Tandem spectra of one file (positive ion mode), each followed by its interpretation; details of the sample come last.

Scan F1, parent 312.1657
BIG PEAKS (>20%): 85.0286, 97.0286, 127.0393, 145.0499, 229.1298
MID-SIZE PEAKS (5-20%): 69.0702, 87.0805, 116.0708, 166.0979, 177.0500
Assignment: C12H26NO8+; most likely C12H22O8 as [M+NH4]+. No structure assigned. (p = 0.95). RT 1.8 min.
Assigned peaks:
- m/z 145.0499 C6H9O4+
- m/z 127.0393 C6H7O3+
- m/z 97.0286 C5H5O2+
- m/z 87.0805 C5H11O+
- m/z 85.0286 C4H5O2+
- m/z 69.0702 C5H9+

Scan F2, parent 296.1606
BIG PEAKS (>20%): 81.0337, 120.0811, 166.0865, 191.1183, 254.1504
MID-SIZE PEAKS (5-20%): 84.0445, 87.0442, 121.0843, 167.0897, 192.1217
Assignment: Tentative composition C14H22N3O4+. (p = 0.66). RT 1.8 min.
Assigned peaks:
- m/z 254.1504 C12H20N3O3+ (C2H2O lost)
- m/z 191.1183 C11H15N2O+
- m/z 166.0865 C9H12NO2+
- m/z 120.0811 C8H10N+
- m/z 87.0442 C4H7O2+
- m/z 84.0445 C4H6NO+
- m/z 81.0337 C5H5O+
Chance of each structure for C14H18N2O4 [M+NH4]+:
- 2-(2-acetamidopropanoylamino)-3-phenylpropanoic acid, CC(=O)NC(C)C(=O)NC(Cc1ccccc1)C(=O)O 0.15
- not listed 0.85

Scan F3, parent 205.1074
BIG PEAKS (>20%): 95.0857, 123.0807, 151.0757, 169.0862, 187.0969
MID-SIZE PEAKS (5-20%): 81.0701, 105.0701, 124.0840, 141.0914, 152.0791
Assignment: C9H17O5+; most likely C9H16O5 as [M+H]+. No structure assigned. (p = 0.97). RT 1.8 min.
Assigned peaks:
- m/z 187.0969 C9H15O4+ (H2O lost)
- m/z 169.0862 C9H13O3+ (2 H2O lost)
- m/z 151.0757 C9H11O2+ (3 H2O lost)
- m/z 141.0914 C8H13O2+ (CH2O2 + H2O lost)
- m/z 123.0807 C8H11O+ (CH6O4 lost)
- m/z 105.0701 C8H9+
- m/z 95.0857 C7H11+
- m/z 81.0701 C6H9+

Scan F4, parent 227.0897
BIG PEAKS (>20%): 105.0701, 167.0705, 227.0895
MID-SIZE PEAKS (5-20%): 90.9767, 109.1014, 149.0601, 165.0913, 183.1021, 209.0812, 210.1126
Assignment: C9H16NaO5+; most likely C9H16O5 as [M+Na]+. No structure assigned. Another ion of the same compound would help confirm this. (p = 0.92). RT 1.8 min.
Assigned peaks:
- m/z 227.0895 C9H16NaO5+ precursor
- m/z 167.0705 C9H11O3+ (H5NaO2 lost)
- m/z 149.0601 C9H9O2+ (H7NaO3 lost)
- m/z 109.1014 C8H13+
- m/z 105.0701 C8H9+

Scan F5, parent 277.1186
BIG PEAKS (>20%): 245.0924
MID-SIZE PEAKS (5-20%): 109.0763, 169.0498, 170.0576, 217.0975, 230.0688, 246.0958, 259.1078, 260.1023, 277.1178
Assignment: C14H17N2O4+; most likely C14H16N2O4 as [M+H]+. No structure assigned. (p = 0.98). RT 1.9 min.
Assigned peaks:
- m/z 277.1178 C14H17N2O4+ precursor
- m/z 259.1078 C14H15N2O3+ (H2O lost)
- m/z 245.0924 C13H13N2O3+ (CH4O lost)
- m/z 217.0975 C12H13N2O2+ (C2H4O2 lost)
- m/z 169.0498 C8H9O4+
- m/z 109.0763 C6H9N2+

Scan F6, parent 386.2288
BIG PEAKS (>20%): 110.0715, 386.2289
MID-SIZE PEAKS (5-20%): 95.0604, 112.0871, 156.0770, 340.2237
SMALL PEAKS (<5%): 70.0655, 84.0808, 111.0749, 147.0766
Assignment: Tentative composition C18H32N3O6+. Likely class: Carboxylic acids and derivatives. (p = 0.62). RT 2.0 min.
Assigned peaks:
- m/z 386.2289 C18H32N3O6+ precursor
- m/z 340.2237 C17H30N3O4+ (CH2O2 lost)
- m/z 156.0770 C6H10N3O2+
- m/z 147.0766 C5H11N2O3+
- m/z 112.0871 C5H10N3+
- m/z 110.0715 C5H8N3+
- m/z 95.0604 C5H7N2+
- m/z 84.0808 C5H10N+
- m/z 70.0655 C4H8N+

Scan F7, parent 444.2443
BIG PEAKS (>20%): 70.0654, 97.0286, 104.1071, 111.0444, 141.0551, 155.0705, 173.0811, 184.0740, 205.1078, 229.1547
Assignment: Composition C18H38NO11+; not identified further. Likely class: Organooxygen compounds. (p = 0.95). RT 2.0 min.
Assigned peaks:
- m/z 205.1078 C9H17O5+
- m/z 184.0740 C9H12O4+•
- m/z 173.0811 C8H13O4+
- m/z 155.0705 C8H11O3+
- m/z 141.0551 C7H9O3+
- m/z 111.0444 C6H7O2+
- m/z 97.0286 C5H5O2+

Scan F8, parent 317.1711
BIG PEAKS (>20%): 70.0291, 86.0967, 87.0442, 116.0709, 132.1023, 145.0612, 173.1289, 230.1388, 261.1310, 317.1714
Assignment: C14H25N2O6+; most likely C14H24N2O6 as [M+H]+. No structure assigned. Likely class: Carboxylic acids and derivatives. (p = 0.96). RT 2.0 min.
Assigned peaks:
- m/z 317.1714 C14H25N2O6+ precursor
- m/z 230.1388 C11H20NO4+ (C3H5NO2 lost)
- m/z 173.1289 C8H17N2O2+
- m/z 145.0612 C5H9N2O3+
- m/z 132.1023 C6H14NO2+
- m/z 116.0709 C5H10NO2+
- m/z 87.0442 C4H7O2+
- m/z 86.0967 C5H12N+
- m/z 70.0291 C3H4NO+
Chance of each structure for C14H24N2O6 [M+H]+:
- 4-(carboxymethylamino)-3-(octanoylamino)-4-oxobutanoic acid, CCCCCCCC(=O)NC(CC(=O)O)C(=O)NCC(=O)O 0.21
- not listed 0.79

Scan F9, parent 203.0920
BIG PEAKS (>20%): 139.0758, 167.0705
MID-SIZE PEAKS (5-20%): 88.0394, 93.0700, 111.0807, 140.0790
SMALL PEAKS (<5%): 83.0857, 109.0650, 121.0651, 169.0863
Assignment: C9H15O5+; most likely C9H14O5 as [M+H]+. No structure assigned. (p = 0.88). RT 2.1 min.
Assigned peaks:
- m/z 167.0705 C9H11O3+ (2 H2O lost)
- m/z 139.0758 C8H11O2+ (CH2O2 + H2O lost)
- m/z 121.0651 C8H9O+ (CH6O4 lost)
- m/z 111.0807 C7H11O+ (C2H4O4 lost)
- m/z 93.0700 C7H9+
- m/z 83.0857 C6H11+

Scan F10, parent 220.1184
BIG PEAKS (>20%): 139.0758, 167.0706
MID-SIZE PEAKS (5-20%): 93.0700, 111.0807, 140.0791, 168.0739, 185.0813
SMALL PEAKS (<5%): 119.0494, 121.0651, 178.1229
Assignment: C9H18NO5+; most likely C9H14O5 as [M+NH4]+. No structure assigned. (p = 0.98). RT 2.1 min.
Assigned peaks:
- m/z 185.0813 C9H13O4+ (H2O + NH3 lost)
- m/z 167.0706 C9H11O3+ (2 H2O + NH3 lost)
- m/z 139.0758 C8H11O2+ (CH7NO3 lost)
- m/z 121.0651 C8H9O+ (CH9NO4 lost)
- m/z 111.0807 C7H11O+
- m/z 93.0700 C7H9+
Chance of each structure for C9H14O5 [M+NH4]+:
- 4-oxononanedioic acid, O=C(O)CCCCC(=O)CCC(=O)O 0.11
- 5-oxononanedioic acid, O=C(O)CCCC(=O)CCCC(=O)O 0.05
- not listed 0.84

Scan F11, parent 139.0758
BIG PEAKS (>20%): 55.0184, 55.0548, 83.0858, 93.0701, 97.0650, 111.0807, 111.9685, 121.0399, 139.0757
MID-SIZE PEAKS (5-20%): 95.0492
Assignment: Composition C8H11O2+; not identified further. Possibly formed in the source. (p = 0.95). RT 2.1 min.
Assigned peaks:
- m/z 139.0757 C8H11O2+ precursor
- m/z 111.0807 C7H11O+ (CO lost)
- m/z 97.0650 C6H9O+ (C2H2O lost)
- m/z 95.0492 C6H7O+ (C2H4O lost)
- m/z 93.0701 C7H9+ (CH2O2 lost)
- m/z 83.0858 C6H11+ (C2O2 lost)
- m/z 55.0548 C4H7+ (C4H4O2 lost)
- m/z 55.0184 C3H3O+ (C5H8O lost)

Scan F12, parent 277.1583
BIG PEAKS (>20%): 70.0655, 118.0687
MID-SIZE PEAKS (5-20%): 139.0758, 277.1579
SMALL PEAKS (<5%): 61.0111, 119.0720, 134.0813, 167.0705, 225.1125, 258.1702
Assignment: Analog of Met-Leu (CSCCC(N)C(=O)NC(CC(C)C)C(=O)O); mass difference +14.0157, +CH2. Likely C12H24N2O3S, observed as [M+H]+. Treat the relationship as a lead only. RT 2.2 min.
Assigned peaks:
- m/z 277.1579 C12H25N2O3S+ precursor
- m/z 118.0687 C5H12NS+
- m/z 70.0655 C4H8N+
- m/z 61.0111 C2H5S+

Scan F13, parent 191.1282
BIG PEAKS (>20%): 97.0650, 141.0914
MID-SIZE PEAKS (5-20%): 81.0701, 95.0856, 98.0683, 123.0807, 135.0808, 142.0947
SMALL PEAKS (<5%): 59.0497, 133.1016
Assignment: C9H19O4+; most likely C9H18O4 as [M+H]+. No structure assigned. (p = 0.96). RT 2.2 min.
Assigned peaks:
- m/z 141.0914 C8H13O2+ (CH6O2 lost)
- m/z 123.0807 C8H11O+ (CH8O3 lost)
- m/z 97.0650 C6H9O+ (C3H10O3 lost)
- m/z 95.0856 C7H11+ (C2H8O4 lost)
- m/z 81.0701 C6H9+
Chance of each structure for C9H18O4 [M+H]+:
- 2-(methoxymethyl)-4,6-dimethyloxane-3,5-diol, COCC1OC(C)C(O)C(C)C1O 0.04
- methyl (6S)-6,8-dihydroxyoctanoate, COC(=O)CCCCC(O)CCO 0.04
- 2-(methoxymethyl)-5,6-dimethyloxane-3,4-diol, COCC1OC(C)C(C)C(O)C1O 0.04
- not listed 0.88

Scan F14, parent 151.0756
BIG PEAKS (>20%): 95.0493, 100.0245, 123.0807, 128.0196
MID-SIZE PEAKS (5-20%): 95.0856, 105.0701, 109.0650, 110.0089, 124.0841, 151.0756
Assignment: Composition C9H11O2+; not identified further. (p = 0.96). RT 2.3 min.
Assigned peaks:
- m/z 151.0756 C9H11O2+ precursor
- m/z 123.0807 C8H11O+ (CO lost)
- m/z 109.0650 C7H9O+ (C2H2O lost)
- m/z 105.0701 C8H9+ (CH2O2 lost)
- m/z 95.0856 C7H11+ (C2O2 lost)
- m/z 95.0493 C6H7O+ (C3H4O lost)

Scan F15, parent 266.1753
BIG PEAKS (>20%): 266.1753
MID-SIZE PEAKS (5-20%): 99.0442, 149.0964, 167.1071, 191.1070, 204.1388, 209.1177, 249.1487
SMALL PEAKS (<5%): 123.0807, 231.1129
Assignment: Composition C15H24NO3+; not identified further. (p = 0.99). RT 2.3 min.
Assigned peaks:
- m/z 266.1753 C15H24NO3+ precursor
- m/z 249.1487 C15H21O3+ (NH3 lost)
- m/z 209.1177 C12H17O3+ (C3H7N lost)
- m/z 204.1388 C13H18NO+ (C2H6O2 lost)
- m/z 191.1070 C12H15O2+ (C3H9NO lost)
- m/z 167.1071 C10H15O2+ (C5H9NO lost)
- m/z 149.0964 C10H13O+
- m/z 123.0807 C8H11O+
- m/z 99.0442 C5H7O2+

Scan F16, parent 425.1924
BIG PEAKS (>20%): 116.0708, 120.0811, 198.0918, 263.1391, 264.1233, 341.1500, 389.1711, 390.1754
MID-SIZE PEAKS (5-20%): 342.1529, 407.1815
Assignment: C20H29N2O8+; most likely C20H28N2O8 as [M+H]+. No structure assigned. Likely class: Carboxylic acids and derivatives. (p = 0.94). RT 2.4 min.
Assigned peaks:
- m/z 407.1815 C20H27N2O7+ (H2O lost)
- m/z 389.1711 C20H25N2O6+ (2 H2O lost)
- m/z 341.1500 C19H21N2O4+ (CH8O4 lost)
- m/z 264.1233 C14H18NO4+
- m/z 263.1391 C14H19N2O3+
- m/z 198.0918 C13H12NO+
- m/z 120.0811 C8H10N+
- m/z 116.0708 C5H10NO2+
Chance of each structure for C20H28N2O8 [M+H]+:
- O=C(CNC(Cc1ccccc1)C(=O)N1CCCC1C(=O)O)C(O)C(O)C(O)CO (in silico) 0.13
- O=C(O)C1CCCN1C(=O)C(Cc1ccccc1)NCC1(O)OC(CO)C(O)C1O (in silico) 0.04
- not listed 0.83

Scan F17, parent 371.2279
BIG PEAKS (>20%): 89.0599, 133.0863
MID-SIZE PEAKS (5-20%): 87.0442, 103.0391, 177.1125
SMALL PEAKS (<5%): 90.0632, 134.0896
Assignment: Octaethylene glycol, OCCOCCOCCOCCOCCOCCOCCOCCO; C16H34O9, [M+H]+. No standard was run. Likely class: Organooxygen compounds. (p = 0.91). RT 2.4 min.
Assigned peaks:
- m/z 177.1125 C8H17O4+ (*CCOCCOCCOCCO)
- m/z 133.0863 C6H13O3+ (*CCOCCOCCO)
- m/z 103.0391 C4H7O3+
- m/z 89.0599 C4H9O2+ (*CCOCCO)
- m/z 87.0442 C4H7O2+
Chance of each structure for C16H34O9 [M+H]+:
- Octaethylene glycol, OCCOCCOCCOCCOCCOCCOCCOCCO 0.91
- not listed 0.09

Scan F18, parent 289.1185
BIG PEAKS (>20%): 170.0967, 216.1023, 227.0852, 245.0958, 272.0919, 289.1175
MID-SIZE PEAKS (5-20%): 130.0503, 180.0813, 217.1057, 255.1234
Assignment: Composition C15H17N2O4+; not identified further. Likely class: Harmala alkaloids. (p = 0.96). RT 2.4 min.
Assigned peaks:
- m/z 289.1175 C15H17N2O4+ precursor
- m/z 272.0919 C15H14NO4+ (NH3 lost)
- m/z 216.1023 C13H14NO2+ (C2H3NO2 lost)
- m/z 180.0813 C13H10N+
- m/z 170.0967 C12H12N+
- m/z 130.0503 C5H8NO3+

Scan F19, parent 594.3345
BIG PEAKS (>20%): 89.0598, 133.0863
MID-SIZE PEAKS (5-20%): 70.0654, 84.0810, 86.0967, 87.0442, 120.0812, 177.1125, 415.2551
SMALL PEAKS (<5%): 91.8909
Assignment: C24H52NO15+; most likely C24H48O15 as [M+NH4]+. No structure assigned. Likely class: Organooxygen compounds. (p = 0.96). RT 2.4 min.
Assigned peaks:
- m/z 415.2551 C18H39O10+
- m/z 177.1125 C8H17O4+
- m/z 133.0863 C6H13O3+
- m/z 89.0598 C4H9O2+
- m/z 87.0442 C4H7O2+
Chance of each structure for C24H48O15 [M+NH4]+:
- OCCOCCOCCOCCOCCOCCOCCOCCOCCOC1OC(CO)C(O)C(O)C1O (in silico) 0.21
- not listed 0.79

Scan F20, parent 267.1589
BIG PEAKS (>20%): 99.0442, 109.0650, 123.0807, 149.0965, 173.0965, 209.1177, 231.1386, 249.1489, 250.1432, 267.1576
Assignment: Not annotated. RT 2.4 min.

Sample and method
Organism or sample type: Homo sapiens
Acquired on: Q Exactive
Study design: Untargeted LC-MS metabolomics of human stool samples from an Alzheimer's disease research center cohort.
Material: stool
Study: U19 Stanford ADRC Samples
